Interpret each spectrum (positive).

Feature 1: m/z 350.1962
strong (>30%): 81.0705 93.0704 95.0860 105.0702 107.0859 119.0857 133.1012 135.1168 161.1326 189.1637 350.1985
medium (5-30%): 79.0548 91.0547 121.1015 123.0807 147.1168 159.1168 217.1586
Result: Composition C19H28NO5+; not identified further. Energy setting: 27.5.
Fragment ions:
  350.1985 C19H28NO5+ (precursor)
  217.1586 C15H21O+
  189.1637 C14H21+
  161.1326 C12H17+
  159.1168 C12H15+
  147.1168 C11H15+
  135.1168 C10H15+
  133.1012 C10H13+
  123.0807 C8H11O+
  121.1015 C9H13+
  119.0857 C9H11+
  107.0859 C8H11+
  105.0702 C8H9+
  95.0860 C7H11+
  93.0704 C7H9+
  91.0547 C7H7+
  81.0705 C6H9+
  79.0548 C6H7+

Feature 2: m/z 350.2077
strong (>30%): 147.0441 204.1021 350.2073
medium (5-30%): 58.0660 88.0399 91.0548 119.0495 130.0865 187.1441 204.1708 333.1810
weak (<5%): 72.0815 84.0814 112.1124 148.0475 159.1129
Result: Ion C18H28N3O4+, likely [M+H]+ of C18H27N3O4; structure open. Energy setting: 27.5.
Possible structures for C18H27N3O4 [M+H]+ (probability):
  O=C(C=Cc1ccc(O)cc1)NCCCNCCCCNC(=O)CO (in silico), p=18%
  something else, p=82%
Fragment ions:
  350.2073 C18H28N3O4+ (precursor)
  333.1810 C18H25N2O4+
  204.1708 C9H22N3O2+
  204.1021 C12H14NO2+
  187.1441 C9H19N2O2+
  147.0441 C9H7O2+
  130.0865 C6H12NO2+
  119.0495 C8H7O+
  91.0548 C7H7+
  88.0399 C3H6NO2+
  72.0815 C4H10N+
  58.0660 C3H8N+

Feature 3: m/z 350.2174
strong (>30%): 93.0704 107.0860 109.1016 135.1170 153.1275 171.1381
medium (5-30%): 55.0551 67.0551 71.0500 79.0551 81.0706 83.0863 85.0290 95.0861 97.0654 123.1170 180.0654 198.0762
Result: Ion C16H32NO7+, likely [M+NH4]+ of C16H28O7; structure open. Energy setting: 27.5.
Fragment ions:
  180.0654 C9H10NO3+
  171.1381 C10H19O2+
  153.1275 C10H17O+
  135.1170 C10H15+
  123.1170 C9H15+
  109.1016 C8H13+
  107.0860 C8H11+
  97.0654 C6H9O+
  95.0861 C7H11+
  93.0704 C7H9+
  85.0290 C4H5O2+
  83.0863 C6H11+
  81.0706 C6H9+
  79.0551 C6H7+
  71.0500 C4H7O+
  67.0551 C5H7+
  55.0551 C4H7+

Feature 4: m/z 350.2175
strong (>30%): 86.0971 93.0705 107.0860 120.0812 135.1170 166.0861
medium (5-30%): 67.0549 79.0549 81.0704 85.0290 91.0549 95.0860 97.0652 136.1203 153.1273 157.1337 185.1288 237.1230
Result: Composition C16H32NO7+; not identified further. Energy setting: 27.5.
Fragment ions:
  166.0861 C9H12NO2+
  153.1273 C10H17O+
  135.1170 C10H15+
  107.0860 C8H11+
  97.0652 C6H9O+
  95.0860 C7H11+
  93.0705 C7H9+
  91.0549 C7H7+
  85.0290 C4H5O2+
  81.0704 C6H9+
  79.0549 C6H7+
  67.0549 C5H7+

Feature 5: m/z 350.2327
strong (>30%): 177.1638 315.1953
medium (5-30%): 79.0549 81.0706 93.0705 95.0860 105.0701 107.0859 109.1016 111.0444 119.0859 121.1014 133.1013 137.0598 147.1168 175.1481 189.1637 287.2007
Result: Ion C20H32NO4+, likely [M+NH4]+ of C20H28O4; structure open. Energy setting: 27.5.
Fragment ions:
  315.1953 C20H27O3+
  287.2007 C19H27O2+
  189.1637 C14H21+
  177.1638 C13H21+
  175.1481 C13H19+
  147.1168 C11H15+
  137.0598 C8H9O2+
  133.1013 C10H13+
  121.1014 C9H13+
  119.0859 C9H11+
  111.0444 C6H7O2+
  109.1016 C8H13+
  107.0859 C8H11+
  105.0701 C8H9+
  95.0860 C7H11+
  93.0705 C7H9+
  81.0706 C6H9+
  79.0549 C6H7+

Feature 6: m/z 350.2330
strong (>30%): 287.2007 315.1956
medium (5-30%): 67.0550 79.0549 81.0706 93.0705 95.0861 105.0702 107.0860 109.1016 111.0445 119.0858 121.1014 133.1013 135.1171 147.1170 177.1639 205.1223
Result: Ion C20H32NO4+, likely [M+NH4]+ of C20H28O4; structure open. Energy setting: 27.5.
Fragment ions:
  315.1956 C20H27O3+
  287.2007 C19H27O2+
  205.1223 C13H17O2+
  177.1639 C13H21+
  147.1170 C11H15+
  135.1171 C10H15+
  133.1013 C10H13+
  121.1014 C9H13+
  119.0858 C9H11+
  111.0445 C6H7O2+
  109.1016 C8H13+
  107.0860 C8H11+
  105.0702 C8H9+
  95.0861 C7H11+
  93.0705 C7H9+
  81.0706 C6H9+
  79.0549 C6H7+
  67.0550 C5H7+

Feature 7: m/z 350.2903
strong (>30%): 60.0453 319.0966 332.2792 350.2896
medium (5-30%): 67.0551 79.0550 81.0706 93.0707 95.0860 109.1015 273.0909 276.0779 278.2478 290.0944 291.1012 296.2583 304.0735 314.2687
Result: Ion C18H40NO5+, likely [M+H]+ of C18H39NO5; structure open. Energy setting: 27.5.
Fragment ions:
  350.2896 C18H40NO5+ (precursor)
  332.2792 C18H38NO4+
  314.2687 C18H36NO3+
  296.2583 C18H34NO2+
  278.2478 C18H32NO+
  109.1015 C8H13+
  95.0860 C7H11+
  93.0707 C7H9+
  81.0706 C6H9+
  79.0550 C6H7+
  67.0551 C5H7+
  60.0453 C2H6NO+

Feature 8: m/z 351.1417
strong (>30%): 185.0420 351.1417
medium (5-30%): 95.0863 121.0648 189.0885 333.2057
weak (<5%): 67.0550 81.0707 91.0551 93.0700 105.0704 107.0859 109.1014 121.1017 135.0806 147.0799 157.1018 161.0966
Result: Ion C16H24NaO7+, likely [M+Na]+ of C16H24O7; structure open. Energy setting: 27.5.
Fragment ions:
  351.1417 C16H24NaO7+ (precursor)
  189.0885 C10H14NaO2+
  185.0420 C6H10NaO5+
  161.0966 C11H13O+
  157.1018 C12H13+
  147.0799 C10H11O+
  135.0806 C9H11O+
  121.1017 C9H13+
  121.0648 C8H9O+
  109.1014 C8H13+
  107.0859 C8H11+
  105.0704 C8H9+
  95.0863 C7H11+
  93.0700 C7H9+
  91.0551 C7H7+
  81.0707 C6H9+
  67.0550 C5H7+

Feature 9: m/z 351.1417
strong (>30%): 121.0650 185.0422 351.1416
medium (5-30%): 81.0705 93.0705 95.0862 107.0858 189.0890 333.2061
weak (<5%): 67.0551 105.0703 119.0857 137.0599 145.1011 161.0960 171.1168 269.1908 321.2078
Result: Ion C16H24NaO7+, likely [M+Na]+ of C16H24O7; structure open. Energy setting: 27.5.
Fragment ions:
  351.1416 C16H24NaO7+ (precursor)
  189.0890 C10H14NaO2+
  185.0422 C6H10NaO5+
  171.1168 C13H15+
  161.0960 C11H13O+
  145.1011 C11H13+
  137.0599 C8H9O2+
  121.0650 C8H9O+
  119.0857 C9H11+
  107.0858 C8H11+
  105.0703 C8H9+
  95.0862 C7H11+
  93.0705 C7H9+
  81.0705 C6H9+
  67.0551 C5H7+

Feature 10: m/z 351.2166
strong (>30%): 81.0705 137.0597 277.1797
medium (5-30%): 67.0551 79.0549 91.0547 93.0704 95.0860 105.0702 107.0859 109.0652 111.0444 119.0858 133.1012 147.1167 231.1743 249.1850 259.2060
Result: Composition C20H31O5+; not identified further. Energy setting: 27.5.
Fragment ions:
  277.1797 C17H25O3+
  259.2060 C18H27O+
  249.1850 C16H25O2+
  231.1743 C16H23O+
  147.1167 C11H15+
  137.0597 C8H9O2+
  133.1012 C10H13+
  119.0858 C9H11+
  111.0444 C6H7O2+
  109.0652 C7H9O+
  107.0859 C8H11+
  105.0702 C8H9+
  95.0860 C7H11+
  93.0704 C7H9+
  91.0547 C7H7+
  81.0705 C6H9+
  79.0549 C6H7+
  67.0551 C5H7+

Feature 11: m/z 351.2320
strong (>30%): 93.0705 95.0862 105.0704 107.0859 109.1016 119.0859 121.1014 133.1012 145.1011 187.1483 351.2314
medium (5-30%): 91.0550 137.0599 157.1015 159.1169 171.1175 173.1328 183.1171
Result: Composition C24H31O2+; not identified further. Energy setting: 27.5.
Possible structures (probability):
  Bufalin, CC12CCC(O)CC1CCC1C2CCC2(C)C(c3ccc(=O)oc3)CCC12O as [M+H-2H2O]+, p=7%
  CC1=CC2=CCC3C(C(O)CC4(C)C3C3CC3C43CCC(=O)O3)C2(C)CC1 as [M+H-H2O]+, p=4%
  something else, p=89%
Fragment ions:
  351.2314 C24H31O2+ (precursor)
  187.1483 C14H19+
  183.1171 C14H15+
  173.1328 C13H17+
  171.1175 C13H15+
  159.1169 C12H15+
  157.1015 C12H13+
  145.1011 C11H13+
  137.0599 C8H9O2+
  133.1012 C10H13+
  121.1014 C9H13+
  119.0859 C9H11+
  109.1016 C8H13+
  107.0859 C8H11+
  105.0704 C8H9+
  95.0862 C7H11+
  93.0705 C7H9+
  91.0550 C7H7+

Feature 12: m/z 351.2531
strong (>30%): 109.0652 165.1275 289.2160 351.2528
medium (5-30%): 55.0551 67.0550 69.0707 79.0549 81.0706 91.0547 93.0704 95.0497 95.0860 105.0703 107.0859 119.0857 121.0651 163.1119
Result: Composition C21H35O4+; not identified further. Energy setting: 27.5.
Fragment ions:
  351.2528 C21H35O4+ (precursor)
  289.2160 C19H29O2+
  165.1275 C11H17O+
  163.1119 C11H15O+
  121.0651 C8H9O+
  119.0857 C9H11+
  109.0652 C7H9O+
  107.0859 C8H11+
  105.0703 C8H9+
  95.0860 C7H11+
  95.0497 C6H7O+
  93.0704 C7H9+
  91.0547 C7H7+
  81.0706 C6H9+
  79.0549 C6H7+
  69.0707 C5H9+
  67.0550 C5H7+
  55.0551 C4H7+

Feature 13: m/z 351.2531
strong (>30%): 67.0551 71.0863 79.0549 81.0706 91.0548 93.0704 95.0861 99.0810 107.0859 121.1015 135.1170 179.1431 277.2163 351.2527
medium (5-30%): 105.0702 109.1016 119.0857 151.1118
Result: Composition C21H35O4+; not identified further. Energy setting: 27.5.
Fragment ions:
  351.2527 C21H35O4+ (precursor)
  277.2163 C18H29O2+
  179.1431 C12H19O+
  151.1118 C10H15O+
  135.1170 C10H15+
  121.1015 C9H13+
  119.0857 C9H11+
  109.1016 C8H13+
  107.0859 C8H11+
  105.0702 C8H9+
  99.0810 C6H11O+
  95.0861 C7H11+
  93.0704 C7H9+
  91.0548 C7H7+
  81.0706 C6H9+
  79.0549 C6H7+
  71.0863 C5H11+
  67.0551 C5H7+

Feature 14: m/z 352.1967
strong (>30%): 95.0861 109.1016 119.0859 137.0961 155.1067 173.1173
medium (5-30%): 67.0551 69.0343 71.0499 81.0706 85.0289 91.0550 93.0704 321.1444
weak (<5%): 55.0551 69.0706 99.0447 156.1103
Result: Ion C15H30NO8+, likely [M+NH4]+ of C15H26O8; structure open. Likely class: Fatty Acyls. Energy setting: 27.5.
Fragment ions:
  173.1173 C9H17O3+
  155.1067 C9H15O2+
  137.0961 C9H13O+
  119.0859 C9H11+
  109.1016 C8H13+
  99.0447 C5H7O2+
  95.0861 C7H11+
  93.0704 C7H9+
  91.0550 C7H7+
  85.0289 C4H5O2+
  81.0706 C6H9+
  71.0499 C4H7O+
  69.0706 C5H9+
  69.0343 C4H5O+
  67.0551 C5H7+
  55.0551 C4H7+

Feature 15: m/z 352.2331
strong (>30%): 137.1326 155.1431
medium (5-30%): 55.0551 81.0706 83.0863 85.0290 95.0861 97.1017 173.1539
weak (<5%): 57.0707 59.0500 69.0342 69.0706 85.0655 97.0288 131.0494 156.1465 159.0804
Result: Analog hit: 2-(hydroxymethyl)-6-(6-hydroxy-6-methyl-3-propan-2-ylcyclohex-3-en-1-yl)oxyoxane-3,4,5-triol | CC(C)C1=CCC(C)(O)C(OC2OC(CO)C(O)C(O)C2O)C1 | [M+NH4]+ | delta +2.0157 | +H2. (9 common, 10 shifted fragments) Formula C16H30O7, [M+NH4]+. The link is tentative. Energy setting: 27.5.
Fragment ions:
  173.1539 C10H21O2+
  155.1431 C10H19O+
  137.1326 C10H17+
  97.1017 C7H13+
  97.0288 C5H5O2+
  95.0861 C7H11+
  85.0290 C4H5O2+
  83.0863 C6H11+
  81.0706 C6H9+
  69.0706 C5H9+
  69.0342 C4H5O+
  59.0500 C3H7O+
  57.0707 C4H9+
  55.0551 C4H7+

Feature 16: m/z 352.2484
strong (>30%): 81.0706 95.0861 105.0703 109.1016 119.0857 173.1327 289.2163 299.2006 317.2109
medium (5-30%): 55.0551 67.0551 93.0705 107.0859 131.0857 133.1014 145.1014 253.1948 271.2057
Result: Ion C20H34NO4+, likely [M+NH4]+ of C20H30O4; structure open. Energy setting: 27.5.
Possible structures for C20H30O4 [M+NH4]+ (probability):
  Agathic acid, C=C1CCC2C(C)(C(=O)O)CCCC2(C)C1CCC(C)=CC(=O)O, p=7%
  Ballotenic acid, CC1CCC2(C)C(C(=O)O)=CCCC2C1(C)CCC1CCOC1=O, p=3%
  something else, p=90%
Fragment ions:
  317.2109 C20H29O3+
  299.2006 C20H27O2+
  289.2163 C19H29O2+
  271.2057 C19H27O+
  253.1948 C19H25+
  173.1327 C13H17+
  145.1014 C11H13+
  133.1014 C10H13+
  131.0857 C10H11+
  119.0857 C9H11+
  109.1016 C8H13+
  107.0859 C8H11+
  105.0703 C8H9+
  95.0861 C7H11+
  93.0705 C7H9+
  81.0706 C6H9+
  67.0551 C5H7+
  55.0551 C4H7+

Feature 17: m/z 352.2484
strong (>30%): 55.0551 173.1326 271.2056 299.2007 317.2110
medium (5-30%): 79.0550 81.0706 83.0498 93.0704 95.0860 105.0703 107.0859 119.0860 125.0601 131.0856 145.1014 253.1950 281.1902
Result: Ion C20H34NO4+, likely [M+NH4]+ of C20H30O4; structure open. Energy setting: 27.5.
Fragment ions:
  317.2110 C20H29O3+
  299.2007 C20H27O2+
  281.1902 C20H25O+
  271.2056 C19H27O+
  253.1950 C19H25+
  173.1326 C13H17+
  145.1014 C11H13+
  131.0856 C10H11+
  125.0601 C7H9O2+
  119.0860 C9H11+
  107.0859 C8H11+
  105.0703 C8H9+
  95.0860 C7H11+
  93.0704 C7H9+
  83.0498 C5H7O+
  81.0706 C6H9+
  79.0550 C6H7+
  55.0551 C4H7+

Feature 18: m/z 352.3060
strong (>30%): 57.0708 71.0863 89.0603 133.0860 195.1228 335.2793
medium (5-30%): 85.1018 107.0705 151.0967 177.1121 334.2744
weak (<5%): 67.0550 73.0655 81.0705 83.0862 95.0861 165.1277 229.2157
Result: Ion C18H42NO5+, likely [M+NH4]+ of C18H38O5; structure open. Energy setting: 27.5.
Possible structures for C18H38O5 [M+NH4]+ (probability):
  2-[2-[2-(2-decoxyethoxy)ethoxy]ethoxy]ethanol, CCCCCCCCCCOCCOCCOCCOCCO, p=37%
  2-[2-[2-[2-(8-methylnonoxy)ethoxy]ethoxy]ethoxy]ethanol, CC(C)CCCCCCCOCCOCCOCCOCCO, p=5%
  something else, p=58%
Fragment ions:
  335.2793 C18H39O5+
  195.1228 C8H19O5+
  165.1277 C11H17O+
  151.0967 C6H15O4+
  107.0705 C4H11O3+
  95.0861 C7H11+
  85.1018 C6H13+
  83.0862 C6H11+
  73.0655 C4H9O+
  71.0863 C5H11+
  57.0708 C4H9+

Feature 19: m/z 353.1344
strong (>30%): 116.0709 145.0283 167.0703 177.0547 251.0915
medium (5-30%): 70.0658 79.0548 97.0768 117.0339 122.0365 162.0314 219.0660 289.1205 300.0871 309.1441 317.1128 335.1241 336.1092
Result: Ion C16H21N2O7+, likely [M+H]+ of C16H20N2O7; structure open. Energy setting: 27.5.
Fragment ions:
  336.1092 C16H18NO7+
  335.1241 C16H19N2O6+
  317.1128 C16H17N2O5+
  309.1441 C15H21N2O5+
  300.0871 C16H14NO5+
  251.0915 C13H15O5+
  219.0660 C12H11O4+
  177.0547 C10H9O3+
  167.0703 C9H11O3+
  145.0283 C9H5O2+
  122.0365 C7H6O2+•
  117.0339 C8H5O+
  116.0709 C5H10NO2+
  97.0768 C5H9N2+
  79.0548 C6H7+
  70.0658 C4H8N+

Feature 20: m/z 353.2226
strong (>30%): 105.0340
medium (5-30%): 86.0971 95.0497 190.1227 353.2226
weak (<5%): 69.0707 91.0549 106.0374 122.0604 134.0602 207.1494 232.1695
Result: Composition C22H29N2O2+; not identified further. Likely class: Benzene and substituted derivatives. Energy setting: 27.5.
Fragment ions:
  353.2226 C22H29N2O2+ (precursor)
  190.1227 C12H16NO+
  105.0340 C7H5O+
  95.0497 C6H7O+
  86.0971 C5H12N+

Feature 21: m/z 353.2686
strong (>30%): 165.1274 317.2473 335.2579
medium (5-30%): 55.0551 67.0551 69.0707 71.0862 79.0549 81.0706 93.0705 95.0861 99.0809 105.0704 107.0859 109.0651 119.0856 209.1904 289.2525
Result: Ion C21H37O4+, likely [M+H]+ of C21H36O4; structure open. Energy setting: 27.5.
Fragment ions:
  335.2579 C21H35O3+
  317.2473 C21H33O2+
  289.2525 C20H33O+
  209.1904 C14H25O+
  165.1274 C11H17O+
  119.0856 C9H11+
  109.0651 C7H9O+
  107.0859 C8H11+
  105.0704 C8H9+
  99.0809 C6H11O+
  95.0861 C7H11+
  93.0705 C7H9+
  81.0706 C6H9+
  79.0549 C6H7+
  71.0862 C5H11+
  69.0707 C5H9+
  67.0551 C5H7+
  55.0551 C4H7+

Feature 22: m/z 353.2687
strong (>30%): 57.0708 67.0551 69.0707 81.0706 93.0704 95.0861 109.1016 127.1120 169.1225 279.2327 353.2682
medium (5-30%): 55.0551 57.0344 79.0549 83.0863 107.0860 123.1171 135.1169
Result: Composition C21H37O4+; not identified further. Energy setting: 27.5.
Fragment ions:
  353.2682 C21H37O4+ (precursor)
  279.2327 C18H31O2+
  169.1225 C10H17O2+
  135.1169 C10H15+
  127.1120 C8H15O+
  123.1171 C9H15+
  109.1016 C8H13+
  107.0860 C8H11+
  95.0861 C7H11+
  93.0704 C7H9+
  83.0863 C6H11+
  81.0706 C6H9+
  79.0549 C6H7+
  69.0707 C5H9+
  67.0551 C5H7+
  57.0708 C4H9+
  57.0344 C3H5O+
  55.0551 C4H7+

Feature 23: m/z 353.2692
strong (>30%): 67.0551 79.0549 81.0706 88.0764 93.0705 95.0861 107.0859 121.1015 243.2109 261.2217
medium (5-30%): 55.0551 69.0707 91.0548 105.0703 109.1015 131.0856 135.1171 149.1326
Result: Unassigned. Energy setting: 27.5.

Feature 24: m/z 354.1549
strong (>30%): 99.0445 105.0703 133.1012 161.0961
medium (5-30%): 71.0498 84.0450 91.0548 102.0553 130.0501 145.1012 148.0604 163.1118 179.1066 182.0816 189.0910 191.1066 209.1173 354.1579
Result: Composition C17H24NO7+; not identified further. Likely class: Carboxylic acids and derivatives. Energy setting: 27.5.
Fragment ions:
  354.1579 C17H24NO7+ (precursor)
  209.1173 C12H17O3+
  191.1066 C12H15O2+
  189.0910 C12H13O2+
  182.0816 C9H12NO3+
  179.1066 C11H15O2+
  163.1118 C11H15O+
  161.0961 C11H13O+
  148.0604 C5H10NO4+
  145.1012 C11H13+
  133.1012 C10H13+
  130.0501 C5H8NO3+
  105.0703 C8H9+
  102.0553 C4H8NO2+
  99.0445 C5H7O2+
  91.0548 C7H7+
  84.0450 C4H6NO+
  71.0498 C4H7O+

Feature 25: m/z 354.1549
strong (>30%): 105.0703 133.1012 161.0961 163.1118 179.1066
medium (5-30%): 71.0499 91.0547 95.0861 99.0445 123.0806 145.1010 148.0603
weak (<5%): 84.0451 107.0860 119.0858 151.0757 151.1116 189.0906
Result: Composition C17H24NO7+; not identified further. Energy setting: 27.5.
Fragment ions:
  179.1066 C11H15O2+
  163.1118 C11H15O+
  161.0961 C11H13O+
  151.1116 C10H15O+
  148.0603 C5H10NO4+
  145.1010 C11H13+
  133.1012 C10H13+
  123.0806 C8H11O+
  119.0858 C9H11+
  105.0703 C8H9+
  99.0445 C5H7O2+
  95.0861 C7H11+
  91.0547 C7H7+
  71.0499 C4H7O+

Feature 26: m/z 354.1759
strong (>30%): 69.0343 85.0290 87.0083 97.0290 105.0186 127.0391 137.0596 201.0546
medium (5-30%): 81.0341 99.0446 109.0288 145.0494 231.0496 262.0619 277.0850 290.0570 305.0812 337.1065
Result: Ion C14H28NO9+, likely [M+NH4]+ of C14H24O9; structure open. Energy setting: 27.5.
Possible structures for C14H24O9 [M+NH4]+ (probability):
  CC(C)CCOC1OC(COC(=O)CC(=O)O)C(O)C(O)C1O (in silico), p=7%
  CCCCCOC1OC(COC(=O)CC(=O)O)C(O)C(O)C1O (in silico), p=5%
  something else, p=88%
Fragment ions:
  145.0494 C6H9O4+
  137.0596 C8H9O2+
  127.0391 C6H7O3+
  109.0288 C6H5O2+
  105.0186 C3H5O4+
  99.0446 C5H7O2+
  97.0290 C5H5O2+
  87.0083 C3H3O3+
  85.0290 C4H5O2+
  81.0341 C5H5O+
  69.0343 C4H5O+

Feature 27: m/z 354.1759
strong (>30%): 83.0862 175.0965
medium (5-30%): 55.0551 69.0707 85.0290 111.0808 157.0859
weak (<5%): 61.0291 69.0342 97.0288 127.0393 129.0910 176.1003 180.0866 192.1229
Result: Ion C14H28NO9+, likely [M+NH4]+ of C14H24O9; structure open. Energy setting: 27.5.
Possible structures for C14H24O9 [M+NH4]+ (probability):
  O=C(O)CCCCCCC(=O)OC1OC(CO)C(O)C(O)C1O (in silico), p=20%
  something else, p=80%
Fragment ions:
  175.0965 C8H15O4+
  157.0859 C8H13O3+
  129.0910 C7H13O2+
  111.0808 C7H11O+
  85.0290 C4H5O2+
  83.0862 C6H11+
  69.0707 C5H9+
  55.0551 C4H7+

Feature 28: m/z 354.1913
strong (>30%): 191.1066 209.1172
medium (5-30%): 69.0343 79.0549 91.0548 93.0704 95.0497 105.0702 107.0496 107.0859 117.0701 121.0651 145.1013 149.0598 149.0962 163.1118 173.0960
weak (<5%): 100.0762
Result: Composition C18H28NO6+; not identified further. Energy setting: 27.5.
Fragment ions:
  209.1172 C12H17O3+
  191.1066 C12H15O2+
  173.0960 C12H13O+
  163.1118 C11H15O+
  149.0962 C10H13O+
  149.0598 C9H9O2+
  145.1013 C11H13+
  121.0651 C8H9O+
  117.0701 C9H9+
  107.0859 C8H11+
  107.0496 C7H7O+
  105.0702 C8H9+
  100.0762 C5H10NO+
  95.0497 C6H7O+
  93.0704 C7H9+
  91.0548 C7H7+
  79.0549 C6H7+
  69.0343 C4H5O+

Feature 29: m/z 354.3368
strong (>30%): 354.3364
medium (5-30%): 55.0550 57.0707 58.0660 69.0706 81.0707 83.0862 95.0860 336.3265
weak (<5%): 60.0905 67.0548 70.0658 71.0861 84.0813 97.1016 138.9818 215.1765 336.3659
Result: Composition C22H44NO2+; not identified further. Energy setting: 27.5.
Fragment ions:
  354.3364 C22H44NO2+ (precursor)
  336.3265 C22H42NO+
  97.1016 C7H13+
  95.0860 C7H11+
  84.0813 C5H10N+
  83.0862 C6H11+
  81.0707 C6H9+
  71.0861 C5H11+
  70.0658 C4H8N+
  69.0706 C5H9+
  67.0548 C5H7+
  58.0660 C3H8N+
  57.0707 C4H9+
  55.0550 C4H7+

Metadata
Source given for the study: Sagittaria trifolia
MS platform: Q Exactive
Study: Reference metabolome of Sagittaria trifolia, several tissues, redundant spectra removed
